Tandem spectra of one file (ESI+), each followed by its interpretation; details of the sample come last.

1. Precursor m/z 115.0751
strong (>30%): 69.0694 [C5H9+ loss of CH2O2]
medium (5-30%): 53.9084 53.9115 53.9141 53.9197 53.9225 53.9248 53.9289 53.9320 53.9372 53.9407 53.9452 53.9480 53.9530 53.9597 53.9644 53.9712 53.9770 53.9825 53.9902 53.9942 73.0279 [C3H5O2+ loss of C3H6] 73.0645 [C4H9O+ loss of C2H2O] 87.0437 [C4H7O2+ loss of C2H4] 97.0643 [C6H9O+ loss of H2O]
weak (<5%): 53.9002 53.9040 53.9505 53.9848 53.9963 54.0001 54.0079 54.0118 54.0132 54.0194 70.9212
-> The ion is C6H11O2+. Estimated probability 1.00. It comes off at 281 s.
Possible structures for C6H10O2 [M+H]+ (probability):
- 0.12 Hexane-2,5-dione, CC(=O)CCC(C)=O
- 0.12 Caprolactone, O=C1CCCCCO1
- 0.05 Gamma-Caprolactone, CCC1CCC(=O)O1
- 0.71 not listed

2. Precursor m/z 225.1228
strong (>30%): 161.0625 197.1278 [C10H17N2O2+ loss of CO] 207.0502
medium (5-30%): 113.0592 [C6H9O2+] 114.0908 [C6H12NO+] 129.0653 [C5H9N2O2+ loss of C6H8O] 141.0654 [C6H9N2O2+ loss of C5H8O] 207.1021
weak (<5%): 53.9026 53.9092 53.9148 53.9204 53.9257 53.9294 53.9314 53.9386 53.9432 84.0439 86.0960 143.0518 177.0574 180.1010
-> The ion is C11H17N2O3+. This ion alone may not settle the call. Estimated probability 0.96. It comes off at 284 s.

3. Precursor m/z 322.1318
strong (>30%): 304.1202 [C13H22NO5S+ loss of H2O] 305.1046 [C13H21O6S+ loss of NH3]
medium (5-30%): 128.8610 143.0246 215.0726 [C10H15O3S+] 262.7516 269.0837 [C13H17O4S+ loss of 2 H2O + NH3] 276.1259 [C12H22NO4S+ loss of CH2O2] 286.1097 [C13H20NO4S+ loss of 2 H2O]
weak (<5%): 115.0808 128.8445 128.9041 143.0601 151.0638 156.9701 168.1610 201.1102 252.0831 259.0984 [C12H19O4S+ loss of CH5NO2] 283.3015 287.0961 307.6635 318.0256 318.0825 318.2309
-> Ion C13H24NO6S+, likely [M+H]+ of C13H23NO6S; structure open. Likely class: Carboxylic acids and derivatives. Estimated probability 0.94. It comes off at 304 s.

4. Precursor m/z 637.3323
strong (>30%): 397.2842 [C25H37N2O2+] 443.2890 [C26H39N2O4+] 591.3262 [C31H47N2O9+ loss of CH2O2]
medium (5-30%): 341.3815 379.2739 [C25H35N2O+] 461.2994 [C26H41N2O5+] 573.3162 [C31H45N2O8+ loss of CH2O2 + H2O]
weak (<5%): 314.2106 [C20H28NO2+] 343.1885 425.2809 467.1199 508.2548 572.1503 619.3206
-> Ion C32H49N2O11+; neutral C32H48N2O11, RDBE 10; structure open. It comes off at 313 s.

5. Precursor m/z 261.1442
strong (>30%): 170.0443 202.1149 243.1335 [C11H19N2O4+ loss of H2O] 244.1175 [C11H18NO5+ loss of NH3]
medium (5-30%): 85.0280 [C4H5O2+] 86.0312 128.8745 143.0234 201.1116 [C10H17O4+ loss of CH4N2O] 215.1374 216.1230 [C10H18NO4+ loss of CH3NO]
weak (<5%): 70.9211 114.9937 128.8379 128.8576 128.8633 128.9078 128.9240 128.9467 128.9889 128.9936 132.1018 140.0623 142.0491 144.9699 156.9698 185.1729 188.0539 239.7779 256.9016
-> The ion is C11H21N2O5+. Estimated probability 0.98. It comes off at 318 s.

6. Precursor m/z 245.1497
strong (>30%): 129.0654 [C5H9N2O2+] 130.0495 [C5H8NO3+] 227.1293 228.1226 [C11H18NO4+ loss of NH3]
medium (5-30%): 143.0312 147.0761 [C5H11N2O3+ loss of C6H10O] 199.0874 199.1320 204.0108
-> Ion C11H21N2O4+, likely [M+H]+ of C11H20N2O4; structure open. Estimated probability 0.94. It comes off at 325 s.
Possible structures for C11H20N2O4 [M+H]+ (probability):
- 0.07 isocaproylglutamine, CC(C)CCC(=O)NC(CCC(N)=O)C(=O)O
- 0.07 hexanoylglutamine, CCCCCC(=O)NC(CCC(N)=O)C(=O)O
- 0.86 not listed

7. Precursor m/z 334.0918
strong (>30%): 130.0646 [C9H8N+] 200.0702 [C12H10NO2+] 242.0807 [C14H12NO3+ loss of C2H4O4] 288.0862 [C15H14NO5+ loss of CH2O2] 306.0966 [C15H16NO6+ loss of CO] 316.0815 [C16H14NO6+ loss of H2O]
medium (5-30%): 128.8263 128.8372 128.8951 143.0349 170.0598 [C11H8NO+] 172.0751 [C11H10NO+] 176.0703 [C10H10NO2+] 191.7701 221.0903 241.0732 262.7424 270.0753 [C15H12NO4+ loss of CH2O2 + H2O] 307.6837 316.1205
weak (<5%): 107.0790 128.8520 128.8618 128.8818 128.9052 128.9456 158.0603 [C10H8NO+] 171.0033 198.0093 214.0845 216.1753 274.0450 298.2006 318.0283 318.1250 318.1878
-> The ion is C16H16NO7+. Estimated probability 0.99. It comes off at 332 s.

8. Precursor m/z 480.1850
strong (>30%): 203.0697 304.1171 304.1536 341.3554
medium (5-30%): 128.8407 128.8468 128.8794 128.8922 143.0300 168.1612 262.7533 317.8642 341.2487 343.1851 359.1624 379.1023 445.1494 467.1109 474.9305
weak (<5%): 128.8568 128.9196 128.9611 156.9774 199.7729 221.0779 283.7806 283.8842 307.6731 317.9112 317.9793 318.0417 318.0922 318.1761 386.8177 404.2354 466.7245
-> Unassigned. It comes off at 334 s.

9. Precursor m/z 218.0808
strong (>30%): 172.0751 [C11H10NO+ loss of CH2O2]
medium (5-30%): 53.9037 53.9072 53.9183 53.9260 53.9345 53.9378 53.9428 53.9495 53.9632 53.9819
weak (<5%): 53.8995 53.9103 53.9138 53.9226 53.9309 53.9410 53.9451 53.9539 53.9574 53.9600 53.9678 53.9707 53.9749 53.9865 53.9932 54.0048 54.0163 54.0277 70.9208 128.8310 128.8925 143.0363 190.0849 [C11H12NO2+ loss of CO] 191.7708 200.0706
-> Ion C12H12NO3+, likely [M+H]+ of C12H11NO3; structure open. Estimated probability 0.92. It comes off at 337 s.

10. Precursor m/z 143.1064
strong (>30%): 97.1007 [C7H13+ loss of CH2O2]
medium (5-30%): 53.9115 53.9225 55.0538 [C4H7+ loss of C4H8O2] 125.0955 [C8H13O+ loss of H2O]
weak (<5%): 53.8997 53.9131 53.9246 53.9269 53.9326 53.9343 53.9368 53.9399 53.9452 53.9492 53.9561 53.9590 53.9616 53.9659 53.9716 53.9739 53.9837 53.9856 53.9914 53.9950 53.9968 54.0123 69.0695 83.0851 125.0589 128.0618
-> The ion is C8H15O2+. Estimated probability 1.00. It comes off at 347 s.
Possible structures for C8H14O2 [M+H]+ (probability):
- 0.23 CCCC1CCCC(=O)O1
- 0.07 6-ethyl-6-methyloxan-2-one, CCC1(C)CCCC(=O)O1
- 0.70 not listed

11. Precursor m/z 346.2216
strong (>30%): 185.1168 [C10H17O3+] 241.1429 [C13H21O4+]
medium (5-30%): 139.1113 [C9H15O+] 157.1218 [C9H17O2+] 269.1378 [C14H21O5+ loss of C3H11NO] 287.1487 [C14H23O6+ loss of C3H9N] 341.3471
weak (<5%): 121.1003 128.8254 128.8724 143.0270 149.0956 167.1061 [C10H15O2+] 203.1272 262.7615 341.2934 343.1970
-> Ion C17H32NO6+, likely [M+NH4]+ of C17H28O6; structure open. Estimated probability 0.92. It comes off at 353 s.

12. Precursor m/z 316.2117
strong (>30%): 95.0850 [C7H11+] 113.0956 [C7H13O+] 257.1375 [C13H21O5+ loss of C3H9N]
medium (5-30%): 128.8510 143.0262 145.0492 [C6H9O4+] 155.1062 [C9H15O2+] 173.1170 [C9H17O3+] 298.1148
weak (<5%): 76.9164 85.0279 85.9571 94.9590 109.1008 [C8H13+] 119.0655 128.8362 128.8643 128.8772 128.8992 144.1016 164.1345 191.1017 203.1560 250.3028 257.0754 262.7439
-> The ion is C16H30NO5+. Estimated probability 0.91. It comes off at 360 s.

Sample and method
Species: Homo sapiens
Instrument: LTQ Orbitrap
Material: urine
Treatment: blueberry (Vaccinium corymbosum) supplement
Method: positive ionization, DDA, LTQ Orbitrap
Time: 0 min
Study: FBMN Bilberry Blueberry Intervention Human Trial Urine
